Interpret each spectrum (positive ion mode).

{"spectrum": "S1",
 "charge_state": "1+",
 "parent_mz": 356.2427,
 "peaks": [[356.244, 0.91, "C19H34NO5+ (precursor)"], [297.171, 0.05], [237.146, 0.09, "C14H21O3+"], [213.076, 0.06], [177.127, 0.21, "C12H17O+"], [165.090, 0.10, "C10H13O2+"], [163.073, 0.04], [153.126, 0.29, "C10H17O+"], [145.051, 0.05], [144.101, 0.30, "C7H14NO2+"], [136.120, 0.10], [135.116, 1.00, "C10H15+"], [133.099, 0.04], [129.078, 0.04], [121.063, 0.04, "C8H9O+"], [111.079, 0.05, "C7H11O+"], [109.100, 0.26, "C8H13+"], [107.084, 0.41, "C8H11+"], [97.065, 0.13, "C6H9O+"], [96.090, 0.06], [95.084, 0.07, "C7H11+"], [94.074, 0.04], [93.069, 0.28, "C7H9+"], [91.054, 0.06, "C7H7+"], [85.027, 0.10, "C4H5O2+"], [81.069, 0.05, "C6H9+"], [79.054, 0.10, "C6H7+"], [69.068, 0.04]]}
Annotation: Composition C19H34NO5+; not identified further. It comes off at 4.3 min.

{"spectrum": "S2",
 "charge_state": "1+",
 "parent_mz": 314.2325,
 "peaks": [[314.232, 0.20, "C17H32NO4+ (precursor)"], [255.157, 0.10, "C14H23O4+"], [153.126, 0.08, "C10H17O+"], [144.101, 0.13, "C7H14NO2+"], [135.115, 0.05, "C10H15+"], [109.100, 0.14, "C8H13+"], [107.085, 0.05, "C8H11+"], [86.031, 0.04], [85.028, 1.00, "C4H5O2+"], [81.069, 0.04], [69.070, 0.03]]}
Annotation: [M+H]+ of CAR 10:1, C17H31NO4 (rule-based lipid annotation). Double-bond position and branching are not determined. It comes off at 4.4 min.

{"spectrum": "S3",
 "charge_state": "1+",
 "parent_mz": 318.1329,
 "peaks": [[202.058, 0.10], [201.054, 1.00, "C12H9O3+"], [173.058, 0.06, "C11H9O2+"], [172.045, 0.03], [171.043, 0.25, "C11H7O2+"], [159.042, 0.04, "C10H7O2+"], [143.048, 0.31, "C10H7O+"], [115.053, 0.28, "C9H7+"]]}
Annotation: Composition C17H20NO5+; not identified further. It comes off at 4.4 min.

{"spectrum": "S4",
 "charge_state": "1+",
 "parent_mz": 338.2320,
 "peaks": [[338.232, 0.26, "C19H32NO4+ (precursor)"], [280.165, 0.05], [279.157, 0.23, "C16H23O4+"], [195.138, 0.04], [177.126, 0.08, "C12H17O+"], [159.118, 0.09], [157.048, 0.14, "C7H9O4+"], [149.130, 0.21, "C11H17+"], [147.116, 0.05, "C11H15+"], [144.102, 0.13, "C7H14NO2+"], [136.119, 0.04], [135.117, 0.07, "C10H15+"], [133.102, 0.04], [107.084, 0.12, "C8H11+"], [93.068, 0.13, "C7H9+"], [91.053, 0.04, "C7H7+"], [85.028, 1.00, "C4H5O2+"], [81.070, 0.06, "C6H9+"], [79.053, 0.06, "C6H7+"]]}
Annotation: CAR 12:3, C19H31NO4, [M+H]+; acylcarnitine by its class-specific fragments. It comes off at 4.5 min.

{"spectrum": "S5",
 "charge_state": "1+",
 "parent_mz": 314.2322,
 "peaks": [[314.233, 0.17, "C17H32NO4+ (precursor)"], [255.160, 0.10], [253.144, 0.08], [169.121, 0.04, "C10H17O2+"], [157.050, 0.04], [152.976, 0.03], [149.059, 0.03], [144.101, 0.15, "C7H14NO2+"], [137.131, 0.05, "C10H17+"], [135.115, 0.05, "C10H15+"], [125.097, 0.03], [107.085, 0.06, "C8H11+"], [97.065, 0.04, "C6H9O+"], [85.027, 1.00, "C4H5O2+"], [81.068, 0.03]]}
Annotation: Level 3: CAR 10:1 | C17H31NO4 | [M+H]+. It comes off at 4.6 min.

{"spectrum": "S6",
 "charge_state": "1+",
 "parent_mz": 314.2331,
 "peaks": [[257.174, 0.12, "C14H25O4+"], [255.158, 0.15, "C14H23O4+"], [253.138, 0.04], [201.054, 0.03], [173.152, 0.04, "C10H21O2+"], [171.136, 0.05, "C10H19O2+"], [153.127, 0.22, "C10H17O+"], [144.101, 0.09, "C7H14NO2+"], [137.131, 0.06, "C10H17+"], [107.047, 0.04], [98.984, 0.06], [87.045, 0.04, "C4H7O2+"], [86.032, 0.04], [85.028, 1.00, "C4H5O2+"]]}
Annotation: Fragments are those of a acylcarnitine. Mass fits CAR 10:1, C17H31NO4, as [M+H]+. It comes off at 4.6 min.

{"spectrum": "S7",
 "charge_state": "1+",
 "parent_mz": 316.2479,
 "peaks": [[316.248, 0.26, "C17H34NO4+ (precursor)"], [257.171, 0.10, "C14H25O4+"], [227.070, 0.21], [199.074, 0.06], [197.058, 0.16], [170.071, 0.06], [169.064, 0.73], [144.100, 0.20, "C7H14NO2+"], [143.084, 0.04], [142.071, 0.08], [141.069, 0.58, "C11H9+"], [137.132, 0.17, "C10H17+"], [95.084, 0.07, "C7H11+"], [86.031, 0.06], [85.028, 1.00, "C4H5O2+"], [81.070, 0.04]]}
Annotation: CAR 10:0, C17H33NO4, [M+H]+; acylcarnitine by its class-specific fragments. It comes off at 4.7 min.

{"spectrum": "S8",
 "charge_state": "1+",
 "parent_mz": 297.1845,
 "peaks": [[297.185, 0.50, "C20H25O2+ (precursor)"], [281.190, 0.48], [279.173, 0.46, "C20H23O+"], [225.165, 0.25], [199.146, 0.25, "C15H19+"], [187.146, 0.28, "C14H19+"], [181.099, 0.25, "C14H13+"], [171.115, 0.20, "C13H15+"], [159.115, 0.25, "C12H15+"], [157.100, 0.45, "C12H13+"], [149.095, 0.37, "C10H13O+"], [147.117, 0.20], [147.079, 0.31, "C10H11O+"], [145.100, 0.53, "C11H13+"], [145.064, 0.30, "C10H9O+"], [135.079, 0.20, "C9H11O+"], [133.100, 0.22, "C10H13+"], [131.085, 0.52, "C10H11+"], [129.070, 0.36, "C10H9+"], [123.079, 0.22, "C8H11O+"], [121.064, 1.00, "C8H9O+"], [119.085, 0.25, "C9H11+"], [117.069, 0.21, "C9H9+"], [107.048, 0.39, "C7H7O+"], [105.070, 0.32, "C8H9+"], [93.069, 0.33, "C7H9+"], [91.053, 0.37, "C7H7+"], [81.033, 0.28, "C5H5O+"]]}
Annotation: Composition C20H25O2+; not identified further. It comes off at 4.9 min.

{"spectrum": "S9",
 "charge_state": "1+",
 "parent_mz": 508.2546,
 "peaks": [[300.203, 0.16], [299.201, 0.95, "C20H27O2+"], [297.186, 0.14], [282.191, 0.06], [281.190, 0.29, "C20H25O+"], [177.040, 0.05], [165.126, 0.05, "C11H17O+"], [159.028, 0.25, "C6H7O5+"], [147.117, 0.12, "C11H15+"], [147.080, 0.04, "C10H11O+"], [142.019, 0.03], [141.017, 1.00, "C6H5O4+"], [133.064, 0.04, "C9H9O+"], [131.033, 0.05, "C5H7O4+"], [113.022, 0.04, "C5H5O3+"], [95.013, 0.05, "C5H3O2+"]]}
Annotation: Ion C26H38NO9+, likely [M+NH4]+ of C26H34O9; structure open. It comes off at 4.9 min.

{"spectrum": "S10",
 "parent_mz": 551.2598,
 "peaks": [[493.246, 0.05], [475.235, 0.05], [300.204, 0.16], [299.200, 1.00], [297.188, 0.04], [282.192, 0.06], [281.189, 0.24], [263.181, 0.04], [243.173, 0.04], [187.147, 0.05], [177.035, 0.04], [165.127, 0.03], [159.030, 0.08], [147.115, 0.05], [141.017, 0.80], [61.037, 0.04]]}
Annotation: No confident match or formula. It comes off at 4.9 min.

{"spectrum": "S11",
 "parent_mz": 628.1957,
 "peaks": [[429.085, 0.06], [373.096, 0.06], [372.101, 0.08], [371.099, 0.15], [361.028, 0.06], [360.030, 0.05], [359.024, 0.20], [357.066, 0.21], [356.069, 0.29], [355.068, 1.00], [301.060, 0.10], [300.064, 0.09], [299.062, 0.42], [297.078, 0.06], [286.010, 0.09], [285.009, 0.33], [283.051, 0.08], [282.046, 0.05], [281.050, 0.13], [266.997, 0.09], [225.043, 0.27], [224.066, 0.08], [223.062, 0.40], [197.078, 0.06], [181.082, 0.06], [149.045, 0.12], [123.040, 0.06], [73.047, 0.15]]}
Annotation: Unassigned. It comes off at 8.8 min.

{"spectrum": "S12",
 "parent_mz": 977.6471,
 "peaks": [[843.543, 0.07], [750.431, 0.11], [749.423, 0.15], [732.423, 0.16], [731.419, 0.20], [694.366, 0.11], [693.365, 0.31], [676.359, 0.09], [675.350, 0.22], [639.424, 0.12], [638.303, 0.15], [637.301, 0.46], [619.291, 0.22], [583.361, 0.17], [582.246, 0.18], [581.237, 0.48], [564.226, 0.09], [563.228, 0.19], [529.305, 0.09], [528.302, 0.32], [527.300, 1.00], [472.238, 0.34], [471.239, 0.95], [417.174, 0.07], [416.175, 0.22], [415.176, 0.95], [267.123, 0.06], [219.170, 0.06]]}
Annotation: No confident match or formula. It comes off at 9.4 min.

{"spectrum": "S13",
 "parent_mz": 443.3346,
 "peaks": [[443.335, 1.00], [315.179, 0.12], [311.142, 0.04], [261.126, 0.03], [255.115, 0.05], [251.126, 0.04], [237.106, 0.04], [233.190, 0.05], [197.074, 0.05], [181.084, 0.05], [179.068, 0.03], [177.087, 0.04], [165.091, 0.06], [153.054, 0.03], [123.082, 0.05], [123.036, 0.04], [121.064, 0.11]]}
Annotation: No confident match or formula. It comes off at 10.3 min.

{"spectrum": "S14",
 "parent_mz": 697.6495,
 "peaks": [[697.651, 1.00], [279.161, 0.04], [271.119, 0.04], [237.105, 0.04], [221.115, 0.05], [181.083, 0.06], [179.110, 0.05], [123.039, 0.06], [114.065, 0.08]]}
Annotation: Unassigned. It comes off at 10.4 min.

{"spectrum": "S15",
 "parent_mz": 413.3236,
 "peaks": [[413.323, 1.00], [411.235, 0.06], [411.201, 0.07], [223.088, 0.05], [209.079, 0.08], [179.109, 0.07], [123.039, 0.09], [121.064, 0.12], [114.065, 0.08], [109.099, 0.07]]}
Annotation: Unknown. It comes off at 10.4 min.

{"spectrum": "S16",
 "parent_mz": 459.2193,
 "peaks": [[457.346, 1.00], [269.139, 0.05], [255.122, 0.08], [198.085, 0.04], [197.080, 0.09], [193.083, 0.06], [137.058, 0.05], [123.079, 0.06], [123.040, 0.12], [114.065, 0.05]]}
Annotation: Unassigned. It comes off at 10.5 min.

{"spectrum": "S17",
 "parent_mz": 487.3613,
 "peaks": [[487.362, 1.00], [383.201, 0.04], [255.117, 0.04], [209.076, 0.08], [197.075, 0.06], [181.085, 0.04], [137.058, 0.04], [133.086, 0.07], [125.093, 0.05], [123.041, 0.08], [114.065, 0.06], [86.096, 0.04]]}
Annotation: Unassigned. It comes off at 10.7 min.

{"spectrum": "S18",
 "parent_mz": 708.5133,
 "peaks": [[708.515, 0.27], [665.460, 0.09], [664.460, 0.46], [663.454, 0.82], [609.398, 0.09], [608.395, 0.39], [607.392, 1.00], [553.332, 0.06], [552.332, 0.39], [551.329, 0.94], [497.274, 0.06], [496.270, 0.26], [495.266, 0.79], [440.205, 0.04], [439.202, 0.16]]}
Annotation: Not annotated. It comes off at 10.9 min.

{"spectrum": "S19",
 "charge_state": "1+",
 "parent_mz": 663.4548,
 "peaks": [[663.457, 0.21], [608.395, 0.13], [607.393, 0.38], [553.334, 0.04], [552.332, 0.25], [551.329, 0.60, "C34H48O4P+"], [497.274, 0.06], [496.271, 0.28], [495.266, 1.00, "C30H40O4P+"], [440.206, 0.11], [439.203, 0.30, "C26H32O4P+"], [383.140, 0.11, "C22H24O4P+"]]}
Annotation: Level 2: Tris(2,4-di-tert-butylphenyl)phosphate | C42H63O4P | [M+H]+ | c1cc(C(C)(C)C)cc(C(C)(C)C)c1OP(=O)(Oc1ccc(C(C)(C)C)cc1C(C)(C)C)Oc1ccc(C(C)(C)C)cc1C(C)(C)C May be an in-source fragment of S18. It comes off at 10.9 min.

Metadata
Organism or sample type: Homo sapiens
Instrument: maXis
Treatment: flash freeze
Material: urine
Title: Urine Storage Study 5.16.22
